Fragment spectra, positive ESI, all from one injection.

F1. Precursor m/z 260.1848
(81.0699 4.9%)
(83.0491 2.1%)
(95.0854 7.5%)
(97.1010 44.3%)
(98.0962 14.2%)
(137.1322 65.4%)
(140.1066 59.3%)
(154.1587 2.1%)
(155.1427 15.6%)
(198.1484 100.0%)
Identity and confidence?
Ion formula C13H26NO4+; adduct and structure open. Estimated probability 0.99. Retention time: 175 s.
Peaks: m/z 81.0699 C6H9+ | m/z 95.0854 C7H11+ | m/z 97.1010 C7H13+ | m/z 98.0962 C6H12N+ | m/z 137.1322 C10H17+ | m/z 140.1066 C8H14NO+ | m/z 155.1427 C10H19O+ | m/z 198.1484 C11H20NO2+ (loss of C2H6O2)

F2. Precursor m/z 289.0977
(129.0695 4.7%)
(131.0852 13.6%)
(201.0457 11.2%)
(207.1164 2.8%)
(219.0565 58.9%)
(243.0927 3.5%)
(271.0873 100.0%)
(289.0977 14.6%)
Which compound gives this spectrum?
Likely formula C16H17O3P ([M+H]+, ion C16H18O3P+). Likely class: Benzene and substituted derivatives. Estimated probability 0.91. Retention time: 177 s.
Peaks: m/z 129.0695 C10H9+ | m/z 131.0852 C10H11+ | m/z 289.0977 precursor
Structure candidates for C16H17O3P [M+H]+, most likely first: 3-diphenylphosphoryl-2-methylpropanoic acid, CC(CP(=O)(c1ccccc1)c1ccccc1)C(=O)O (17%) | 2-diphenylphosphorylbutanoic acid, CCC(C(=O)O)P(=O)(c1ccccc1)c1ccccc1 (12%) | 2-diphenylphosphoryl-1-[(2S)-oxiran-2-yl]ethanol, O=P(CC(O)C1CO1)(c1ccccc1)c1ccccc1 (8%) | 4-diphenylphosphorylbut-3-ene-1,2-diol, O=P(C=CC(O)CO)(c1ccccc1)c1ccccc1 (7%) | not listed (56%)

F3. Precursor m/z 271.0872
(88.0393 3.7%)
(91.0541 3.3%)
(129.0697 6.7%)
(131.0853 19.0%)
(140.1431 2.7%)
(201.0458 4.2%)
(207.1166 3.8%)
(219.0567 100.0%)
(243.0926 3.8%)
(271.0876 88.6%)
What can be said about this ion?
Ion formula C16H16O2P+; adduct and structure open. This ion alone may not settle the call. Estimated probability 0.90. Retention time: 177 s.
Peaks: m/z 219.0567 C12H12O2P+ (loss of C4H4) | m/z 271.0876 precursor

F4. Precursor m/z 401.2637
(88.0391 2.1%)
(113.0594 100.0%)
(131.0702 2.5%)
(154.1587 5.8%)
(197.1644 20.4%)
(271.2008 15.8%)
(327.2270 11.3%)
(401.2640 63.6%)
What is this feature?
Likely formula C20H36N2O6 ([M+H]+, ion C20H37N2O6+). Estimated probability 0.98. Retention time: 178 s.
Peaks: m/z 113.0594 C6H9O2+ | m/z 154.1587 C10H20N+ | m/z 197.1644 C11H21N2O+ | m/z 271.2008 C14H27N2O3+ | m/z 327.2270 C17H31N2O4+ (loss of C3H6O2) | m/z 401.2640 precursor

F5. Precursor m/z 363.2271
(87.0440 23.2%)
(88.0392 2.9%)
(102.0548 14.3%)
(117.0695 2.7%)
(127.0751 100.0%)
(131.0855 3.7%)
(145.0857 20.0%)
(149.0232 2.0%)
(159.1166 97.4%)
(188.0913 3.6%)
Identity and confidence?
Likely formula C20H30N2O4 ([M+H]+, ion C20H31N2O4+). Estimated probability 0.76. Retention time: 183 s.
Peaks: m/z 87.0440 C4H7O2+ | m/z 102.0548 C4H8NO2+ | m/z 127.0751 C7H11O2+ | m/z 145.0857 C7H13O3+ | m/z 159.1166 C12H15+
Structure candidates for C20H27NO4 [M+NH4]+, most likely first: C=C(C)C(=O)OCC(C)N(C(=O)O)C(C)(C)c1ccc(C(=C)C)cc1 (13%) | C=C(C)C(=O)OCC(C)N(C(=O)O)C(C)(C)c1cccc(C(=C)C)c1 (6%) | not listed (81%)

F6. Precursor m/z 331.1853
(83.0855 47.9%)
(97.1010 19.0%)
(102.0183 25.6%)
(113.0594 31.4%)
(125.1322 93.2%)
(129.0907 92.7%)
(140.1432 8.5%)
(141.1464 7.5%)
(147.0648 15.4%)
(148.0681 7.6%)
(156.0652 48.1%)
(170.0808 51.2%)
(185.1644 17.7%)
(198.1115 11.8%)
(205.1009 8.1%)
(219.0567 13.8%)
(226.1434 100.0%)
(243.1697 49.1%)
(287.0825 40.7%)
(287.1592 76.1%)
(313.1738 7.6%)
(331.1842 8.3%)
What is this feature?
Likely formula C15H26N2O6 ([M+H]+, ion C15H27N2O6+). Estimated probability 0.85. Retention time: 184 s.
Peaks: m/z 83.0855 C6H11+ | m/z 97.1010 C7H13+ | m/z 102.0183 C3H4NO3+ | m/z 113.0594 C6H9O2+ | m/z 125.1322 C9H17+ | m/z 129.0907 C7H13O2+ | m/z 140.1432 C9H18N+ | m/z 147.0648 C6H11O4+ | m/z 156.0652 C7H10NO3+ | m/z 170.0808 C8H12NO3+ | m/z 185.1644 C10H21N2O+ | m/z 198.1115 C10H16NO3+ | m/z 226.1434 C12H20NO3+ | m/z 243.1697 C12H23N2O3+ (loss of C3H4O3) | m/z 287.1592 C13H23N2O5+ (loss of C2H4O) | m/z 313.1738 C15H25N2O5+ (loss of H2O) | m/z 331.1842 precursor

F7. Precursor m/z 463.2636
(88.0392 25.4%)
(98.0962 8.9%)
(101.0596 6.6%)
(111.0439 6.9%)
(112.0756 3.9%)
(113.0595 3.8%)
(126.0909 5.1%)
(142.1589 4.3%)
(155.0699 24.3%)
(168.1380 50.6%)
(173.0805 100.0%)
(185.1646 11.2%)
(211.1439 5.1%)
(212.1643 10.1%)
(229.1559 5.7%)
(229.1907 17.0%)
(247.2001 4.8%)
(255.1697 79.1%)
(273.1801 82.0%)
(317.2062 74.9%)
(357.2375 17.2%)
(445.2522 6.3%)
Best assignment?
Likely formula C21H38N2O9 ([M+H]+, ion C21H39N2O9+). Estimated probability 0.95. Retention time: 185 s.
Peaks: m/z 88.0392 C3H6NO2+ | m/z 98.0962 C6H12N+ | m/z 101.0596 C5H9O2+ | m/z 111.0439 C6H7O2+ | m/z 126.0909 C7H12NO+ | m/z 142.1589 C9H20N+ | m/z 155.0699 C8H11O3+ | m/z 168.1380 C10H18NO+ | m/z 173.0805 C8H13O4+ | m/z 185.1646 C10H21N2O+ | m/z 211.1439 C11H19N2O2+ | m/z 212.1643 C12H22NO2+ | m/z 229.1907 C12H25N2O2+ | m/z 247.2001 C12H27N2O3+ | m/z 255.1697 C13H23N2O3+ | m/z 273.1801 C13H25N2O4+ | m/z 317.2062 C15H29N2O5+ | m/z 357.2375 C18H33N2O5+ | m/z 445.2522 C21H37N2O8+ (loss of H2O)

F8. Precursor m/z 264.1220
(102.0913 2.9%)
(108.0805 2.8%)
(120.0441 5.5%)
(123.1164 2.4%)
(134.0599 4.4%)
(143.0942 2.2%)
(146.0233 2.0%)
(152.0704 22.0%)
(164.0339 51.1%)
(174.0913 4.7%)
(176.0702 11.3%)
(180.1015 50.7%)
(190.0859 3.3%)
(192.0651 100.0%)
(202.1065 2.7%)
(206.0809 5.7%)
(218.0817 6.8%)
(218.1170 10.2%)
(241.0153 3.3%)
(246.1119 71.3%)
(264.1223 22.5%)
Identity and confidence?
Likely formula C14H17NO4 ([M+H]+, ion C14H18NO4+). Estimated probability 0.86. Retention time: 187 s.
Peaks: m/z 120.0441 C7H6NO+ | m/z 134.0599 C8H8NO+ | m/z 152.0704 C8H10NO2+ | m/z 164.0339 C8H6NO3+ | m/z 174.0913 C11H12NO+ (loss of C3H6O3) | m/z 176.0702 C10H10NO2+ (loss of C4H8O2) | m/z 180.1015 C10H14NO2+ (loss of C4H4O2) | m/z 192.0651 C10H10NO3+ (loss of C4H8O) | m/z 206.0809 C11H12NO3+ (loss of C3H6O) | m/z 218.0817 C12H12NO3+ (loss of C2H6O) | m/z 218.1170 C13H16NO2+ (loss of CH2O2) | m/z 246.1119 C14H16NO3+ (loss of H2O) | m/z 264.1223 precursor

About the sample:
Species: Homo sapiens
Instrument: Q Exactive
Clinical group: no disease reported
Extract: methanol-water (1:1)
Method: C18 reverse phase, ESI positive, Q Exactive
Material: tooth powder
Dataset: phase2 1000 teeth
